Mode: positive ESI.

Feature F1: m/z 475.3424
strong (>30%): 81.0702 [C6H9+] 93.0699 [C7H9+] 95.0856 [C7H11+] 107.0854 [C8H11+] 109.1013 [C8H13+] 119.0854 [C9H11+] 121.1012 [C9H13+] 133.1012 [C10H13+] 135.1168 [C10H15+] 145.1012 [C11H13+] 147.1168 [C11H15+] 149.0957 [C10H13O+] 149.1325 [C11H17+] 161.1324 [C12H17+] 173.1326 [C13H17+] 175.1482 [C13H19+] 177.1637 [C13H21+] 335.2567
Best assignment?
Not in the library, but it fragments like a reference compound (C#CCOC(=O)C1(C)CCC2(C)CCC3(C)C(=C2C1)CC(=O)C1C2(C)CCC(OC(C)=O)C(C)(C)C2CCC13C) offset by -76.0313 = -C6H4. That gives C29H46O5 ([M+H]+). The scaffold is a hypothesis. Observed at 4.9 min.

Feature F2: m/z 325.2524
strong (>30%): 145.1011 [C11H13+ (C12H20O lost)] 147.1169 [C11H15+ (C12H18O lost)] 325.2529 [precursor]
medium (5-30%): 81.0701 [C6H9+] 95.0854 [C7H11+] 105.0699 [C8H9+] 107.0855 [C8H11+] 109.1012 [C8H13+] 119.0857 [C9H11+] 121.1013 [C9H13+] 133.1010 [C10H13+ (C13H20O lost)] 159.1171 [C12H15+ (C11H18O lost)] 161.1329 [C12H17+ (C11H16O lost)] 165.1275 [C11H17O+ (C12H16 lost)] 199.1478 [C15H19+ (C8H14O lost)] 215.1797 [C16H23+ (C7H10O lost)] 275.2007 307.2414 [C23H31+ (H2O lost)]
Annotation?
Ion formula C23H33O+; adduct and structure open. Observed at 4.8 min.

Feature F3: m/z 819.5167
strong (>30%): 429.2388 [C24H38KO4+]
medium (5-30%): 430.2424 447.2427 [C31H36K+] 465.2506 [C25H37O8+]
weak (<5%): 91.9248 95.0859 99.8960 132.0769 151.0768 284.7881 287.2512 292.2750 311.0603 767.8611
What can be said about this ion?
Ion formula C48H76KO8+; adduct and structure open. This ion alone may not settle the call. Observed at 4.7 min.

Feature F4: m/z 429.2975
strong (>30%): 95.0856 [C7H11+] 107.0856 [C8H11+] 145.1013 [C11H13+] 159.1168 [C12H15+] 213.1641 [C16H21+] 253.1950 [C19H25+ (C8H16O4 lost)] 411.2871 [C27H39O3+ (H2O lost)] 412.2893
medium (5-30%): 81.0701 [C6H9+] 85.0286 109.1012 [C8H13+] 119.0854 [C9H11+] 121.1012 [C9H13+] 147.1172 [C11H15+] 161.1322 [C12H17+] 173.1321 [C13H17+] 383.2952 429.3017 [precursor]
Best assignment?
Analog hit: diosgenin | CC1CCC2(OC1)OC1CC3C4CC=C5CC(O)CCC5(C)C4CCC3(C)C1C2C | [M+H-H2O]+ | delta +31.9898 | +O2. That gives C27H41O4+. Treat the relationship as a lead only. Observed at 4.6 min.

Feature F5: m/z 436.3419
strong (>30%): 145.1010 [C11H13+] 309.2573 [C23H33+ (C3H13NO4 lost)] 337.2522 [C24H33O+ (C2H13NO3 lost)] 355.2632 [C24H35O2+ (C2H11NO2 lost)] 373.2734 [C24H37O3+ (C2H9NO lost)] 391.2829 436.3443 [precursor]
medium (5-30%): 95.0856 [C7H11+] 107.0856 [C8H11+] 109.1011 [C8H13+] 133.1012 [C10H13+] 147.1169 [C11H15+] 175.1480 [C13H19+] 185.1325 [C14H17+] 215.1795 [C16H23+] 310.2601 356.2672 374.2746
Annotation?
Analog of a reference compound (CC(CCC(=O)OCC(C)(C)N)C1CCC2C3CCC4CC(O)CCC4(C)C3CC(=O)C12C); mass difference -26.0157, -C2H2. That gives C26H45NO4 ([M+H]+). The formula is firmer than the structure. Observed at 4.7 min.

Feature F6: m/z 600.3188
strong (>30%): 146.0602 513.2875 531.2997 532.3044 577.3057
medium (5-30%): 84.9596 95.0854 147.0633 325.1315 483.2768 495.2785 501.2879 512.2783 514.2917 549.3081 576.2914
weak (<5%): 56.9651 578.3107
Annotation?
Unknown. Observed at 4.3 min.

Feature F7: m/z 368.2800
strong (>30%): 85.0285 [C4H5O2+] 368.2798 [precursor]
medium (5-30%): 60.0813 [C3H10N+] 81.0701 [C6H9+] 95.0855 [C7H11+] 109.1012 [C8H13+] 189.1638 [C14H21+ (C7H17NO4 lost)]
weak (<5%): 57.0340 67.0546 69.0702 83.0857 86.0320 93.0699 97.1011 119.0855 123.1168 [C9H15+] 133.1011 144.1021
Which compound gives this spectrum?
Ion formula C21H38NO4+; adduct and structure open. Likely class: Fatty Acyls. Observed at 4.6 min.

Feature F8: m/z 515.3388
strong (>30%): 515.3328 [precursor]
medium (5-30%): 95.0857 [C7H11+] 107.0851 [C8H11+] 109.1012 [C8H13+] 119.0854 [C9H11+] 135.1163 [C10H15+] 145.1010 [C11H13+] 147.1166 [C11H15+] 149.0959 [C10H13O+] 159.1168 [C12H15+] 161.1326 [C12H17+] 163.1478 [C12H19+] 175.1479 [C13H19+] 185.1324 [C14H17+] 187.1484 [C14H19+] 383.2928 [C26H39O2+ (C5H8O4 lost)] 427.3202 [C28H43O3+ (C3H4O3 lost)] 437.3022 [C29H41O3+ (C2H6O3 lost)]
Best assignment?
Formula only (level 4): C31H46O6, [M+H]+. Observed at 4.2 min.

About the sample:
Source: Mus musculus
Mass spectrometer: Q Exactive
Preparation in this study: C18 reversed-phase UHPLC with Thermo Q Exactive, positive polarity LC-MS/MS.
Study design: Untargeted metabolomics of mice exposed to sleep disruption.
Strain: C57BL/6N
Method: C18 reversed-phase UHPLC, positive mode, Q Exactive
Treatment: sleep disruption (group not specified)
Data set: ONR MouseStudy
